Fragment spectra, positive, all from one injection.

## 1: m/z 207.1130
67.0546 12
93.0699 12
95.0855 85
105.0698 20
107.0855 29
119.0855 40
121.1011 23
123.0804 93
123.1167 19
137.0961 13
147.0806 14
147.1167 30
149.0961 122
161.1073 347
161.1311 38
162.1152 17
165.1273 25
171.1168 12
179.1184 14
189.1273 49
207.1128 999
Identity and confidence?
Ion C11H15N2O2+, likely [M+H]+ of C11H14N2O2; structure open. It comes off at 145 s.
Peak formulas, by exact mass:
  95.0855 C7H11+
  105.0698 C8H9+
  107.0855 C8H11+
  119.0855 C9H11+ (C2H4N2O2 lost)
  121.1011 C9H13+ (C2H2N2O2 lost)
  123.0804 C8H11O+ (C3H4N2O lost)
  123.1167 C9H15+ (C2N2O2 lost)
  149.0961 C10H13O+ (CH2N2O lost)
  161.1073 C10H13N2+ (CH2O2 lost)
  207.1128 C11H15N2O2+ (precursor)

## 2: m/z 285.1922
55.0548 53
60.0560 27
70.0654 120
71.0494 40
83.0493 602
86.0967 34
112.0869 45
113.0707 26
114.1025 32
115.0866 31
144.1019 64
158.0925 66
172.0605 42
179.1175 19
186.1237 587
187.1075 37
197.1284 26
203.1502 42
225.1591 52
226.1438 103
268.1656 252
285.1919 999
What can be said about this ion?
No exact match. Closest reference: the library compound, CCC=CC(=O)NC(CCCNC(=N)N)C(=O)O ([M+H]+ 257.1608), shifted by +28.0313 (+C2H4). That gives C13H24N4O3 ([M+H]+). The link is tentative. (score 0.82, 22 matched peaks). It comes off at 149 s.
Peak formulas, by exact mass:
  55.0548 C4H7+
  70.0654 C4H8N+
  71.0494 C4H7O+
  83.0493 C5H7O+
  112.0869 C5H10N3+
  113.0707 C5H9N2O+
  114.1025 C5H12N3+
  115.0866 C5H11N2O+
  144.1019 C7H14NO2+
  158.0925 C6H12N3O2+
  179.1175 C10H15N2O+
  186.1237 C8H16N3O2+ (C5H9NO lost)
  187.1075 C8H15N2O3+ (C5H10N2 lost)
  197.1284 C10H17N2O2+ (C3H8N2O lost)
  203.1502 C8H19N4O2+ (C5H6O lost)
  225.1591 C12H21N2O2+ (CH4N2O lost)
  226.1438 C12H20NO3+ (CH5N3 lost)
  268.1656 C13H22N3O3+ (NH3 lost)
  285.1919 C13H25N4O3+ (precursor)

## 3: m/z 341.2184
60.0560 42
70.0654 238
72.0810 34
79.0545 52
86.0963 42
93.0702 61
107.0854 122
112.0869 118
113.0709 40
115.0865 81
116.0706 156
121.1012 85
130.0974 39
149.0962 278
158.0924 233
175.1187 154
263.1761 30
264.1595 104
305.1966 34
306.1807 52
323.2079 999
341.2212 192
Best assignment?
Ion C16H29N4O4+, likely [M+H]+ of C16H28N4O4; structure open. Class: Carboxylic acids and derivatives. It comes off at 147 s.
Peak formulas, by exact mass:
  70.0654 C4H8N+
  79.0545 C6H7+
  86.0963 C5H12N+
  93.0702 C7H9+
  107.0854 C8H11+
  112.0869 C5H10N3+
  115.0865 C5H11N2O+
  116.0706 C5H10NO2+
  121.1012 C9H13+
  149.0962 C10H13O+
  158.0924 C6H12N3O2+
  175.1187 C6H15N4O2+
  264.1595 C15H22NO3+ (CH7N3O lost)
  306.1807 C16H24N3O3+ (H2O + NH3 lost)
  323.2079 C16H27N4O3+ (H2O lost)
  341.2212 C16H29N4O4+ (precursor)

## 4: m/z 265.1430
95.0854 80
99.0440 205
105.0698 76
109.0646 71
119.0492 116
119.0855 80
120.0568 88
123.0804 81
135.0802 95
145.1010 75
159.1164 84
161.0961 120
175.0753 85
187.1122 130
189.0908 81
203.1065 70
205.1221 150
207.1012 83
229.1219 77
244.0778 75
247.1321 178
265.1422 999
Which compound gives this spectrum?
Precursor ion composition C15H21O4+; no structure assigned. It comes off at 149 s.
Peak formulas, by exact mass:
  95.0854 C7H11+
  99.0440 C5H7O2+
  105.0698 C8H9+
  109.0646 C7H9O+
  119.0492 C8H7O+
  119.0855 C9H11+
  120.0568 C8H8O+•
  123.0804 C8H11O+
  135.0802 C9H11O+
  145.1010 C11H13+
  159.1164 C12H15+
  161.0961 C11H13O+
  175.0753 C11H11O2+ (C4H10O2 lost)
  187.1122 C13H15O+ (C2H6O3 lost)
  189.0908 C12H13O2+ (C3H8O2 lost)
  203.1065 C13H15O2+ (C2H6O2 lost)
  205.1221 C13H17O2+ (C2H4O2 lost)
  207.1012 C12H15O3+ (C3H6O lost)
  229.1219 C15H17O2+ (2 H2O lost)
  247.1321 C15H19O3+ (H2O lost)
  265.1422 C15H21O4+ (precursor)

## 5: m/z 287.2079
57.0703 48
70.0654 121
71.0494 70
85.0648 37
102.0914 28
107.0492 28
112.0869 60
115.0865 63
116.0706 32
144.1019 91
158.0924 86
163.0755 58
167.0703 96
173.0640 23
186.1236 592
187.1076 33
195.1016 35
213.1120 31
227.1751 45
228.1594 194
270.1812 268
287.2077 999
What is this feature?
Ion C13H27N4O3+, likely [M+H]+ of C13H26N4O3; structure open. It comes off at 149 s.
Peak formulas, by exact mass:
  57.0703 C4H9+
  70.0654 C4H8N+
  71.0494 C4H7O+
  85.0648 C5H9O+
  102.0914 C5H12NO+
  107.0492 C7H7O+
  112.0869 C5H10N3+
  115.0865 C5H11N2O+
  116.0706 C5H10NO2+
  144.1019 C7H14NO2+
  158.0924 C6H12N3O2+
  186.1236 C8H16N3O2+
  187.1076 C8H15N2O3+
  227.1751 C12H23N2O2+ (CH4N2O lost)
  228.1594 C12H22NO3+ (CH5N3 lost)
  270.1812 C13H24N3O3+ (NH3 lost)
  287.2077 C13H27N4O3+ (precursor)
Candidates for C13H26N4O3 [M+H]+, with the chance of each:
  CCCCC(=O)NC(CCCN=C(N)N)C(=O)OCC (in silico) (0.14)
  CCCCCCC(=O)NC(CCCNC(=N)N)C(=O)O (in silico) (0.03)
  none of these (0.83)

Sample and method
Source given for the study: environmental samples
Mass spectrometer: Q Exactive
Preparation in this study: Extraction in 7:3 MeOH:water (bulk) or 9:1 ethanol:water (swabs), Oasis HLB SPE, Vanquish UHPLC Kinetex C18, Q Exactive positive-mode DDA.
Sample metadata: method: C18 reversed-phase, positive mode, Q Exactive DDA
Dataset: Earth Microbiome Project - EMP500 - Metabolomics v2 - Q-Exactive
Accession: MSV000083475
